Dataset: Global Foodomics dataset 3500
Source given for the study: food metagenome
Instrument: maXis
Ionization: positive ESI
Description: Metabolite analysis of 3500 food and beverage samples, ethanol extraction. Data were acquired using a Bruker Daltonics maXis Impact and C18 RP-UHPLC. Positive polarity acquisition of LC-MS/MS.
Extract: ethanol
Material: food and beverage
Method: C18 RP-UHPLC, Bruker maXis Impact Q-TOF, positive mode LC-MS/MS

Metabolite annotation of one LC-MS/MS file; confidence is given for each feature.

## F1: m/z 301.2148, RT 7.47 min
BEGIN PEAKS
148.050 <0.26> [C9H8O2+•]
163.073 <0.17> [C10H11O2+ (loss of C10H18)]
177.088 <0.12>
189.089 <0.13> [C12H13O2+ (loss of C8H16)]
205.120 <1.00> [C13H17O2+ (loss of C7H12)]
206.124 <0.12>
219.137 <0.37> [C14H19O2+ (loss of C6H10)]
231.136 <0.98> [C15H19O2+ (loss of C5H10)]
232.140 <0.15>
245.154 <0.16>
END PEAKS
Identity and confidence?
The ion is C20H29O2+.
Ranked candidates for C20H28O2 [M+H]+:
C=C(C)c1cc2c(c(OC)c1O)C1(C)CCCC(C)(C)C1C2 9%
COc1c(C(C)C)cc2c(c1O)C1=C(CC2)C(C)(C)CCC1 (in silico) 3%
other 88%

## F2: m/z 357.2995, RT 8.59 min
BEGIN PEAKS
93.070 <0.31> [C7H9+]
95.085 <0.60> [C7H11+]
107.083 <0.36>
109.100 <0.40> [C8H13+]
121.099 <0.87> [C9H13+]
135.115 <1.00> [C10H15+]
149.130 <0.43>
247.239 <0.56> [C18H31+ (loss of C3H10O4)]
265.250 <0.72> [C18H33O+ (loss of C3H8O3)]
339.287 <0.38> [C21H39O3+ (loss of H2O)]
END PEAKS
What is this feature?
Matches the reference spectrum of MG 18:1: C21H40O4, ion [M+H]+. Double-bond position and branching are not determined.

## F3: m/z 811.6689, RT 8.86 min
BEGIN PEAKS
146.981 <0.15>
184.072 <1.00> [C5H15NO4P+]
185.075 <0.07>
483.378 <0.04>
605.553 <0.05>
627.533 <0.08>
628.539 <0.04>
751.526 <0.14>
752.531 <0.05>
811.664 <0.03> [C47H92N2O6P+ (precursor)]
END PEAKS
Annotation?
Lipid SM 42:3;O2 (C47H91N2O6P, [M+H]+); chains and positions are not fixed.

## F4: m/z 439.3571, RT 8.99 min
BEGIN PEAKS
121.099 <0.39> [C9H13+]
133.100 <0.28> [C10H13+]
135.115 <0.40> [C10H15+]
147.115 <0.37> [C11H15+]
149.130 <0.55>
189.163 <0.79> [C14H21+]
191.177 <0.61> [C14H23+]
201.162 <0.32> [C15H21+]
203.178 <1.00> [C15H23+]
205.193 <0.49> [C15H25+]
END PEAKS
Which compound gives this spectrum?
The ion is C30H47O2+. Class: Prenol lipids.

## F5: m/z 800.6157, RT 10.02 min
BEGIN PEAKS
184.072 <1.00> [C5H15NO4P+]
185.075 <0.06>
659.599 <0.49>
660.601 <0.20>
661.608 <0.05> [C43H81O4+ (loss of C2H6NO4P)]
782.573 <0.07>
783.581 <0.04>
798.564 <0.02>
END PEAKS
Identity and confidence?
The ion is C45H87NO8P+.

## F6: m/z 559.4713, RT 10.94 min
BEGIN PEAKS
81.070 <0.23> [C6H9+]
95.086 <0.36> [C7H11+]
109.100 <0.46> [C8H13+]
123.116 <0.33> [C9H15+]
135.115 <0.15> [C10H15+]
137.131 <0.18> [C10H17+]
264.268 <0.18>
279.231 <1.00> [C18H31O2+]
280.235 <0.19>
538.521 <0.14>
END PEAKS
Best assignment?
The ion is C36H63O4+. Class: Fatty Acyls.

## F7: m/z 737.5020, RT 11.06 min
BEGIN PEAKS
145.028 <0.12> [C9H5O2+]
163.038 <0.31> [C9H7O3+]
164.046 <0.03>
177.054 <1.00> [C10H9O3+]
178.055 <0.10>
184.072 <0.10>
306.280 <0.03>
735.499 <0.04>
END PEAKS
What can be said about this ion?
C45H69O8+; most likely C45H68O8 as [M+H]+. No structure assigned.
Ranked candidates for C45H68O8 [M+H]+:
COc1cc(C=CC(=O)OCCCCCCCCCCCCCCCCCCCCCCCCCCOC(=O)C=Cc2ccc(O)c(O)c2)ccc1O 7%
COc1ccc(C=CC(=O)OCCCCCCCCCCCCCCCCCCCCCCCCCCOC(=O)C=Cc2ccc(O)c(O)c2)cc1O (in silico) 5%
other 88%
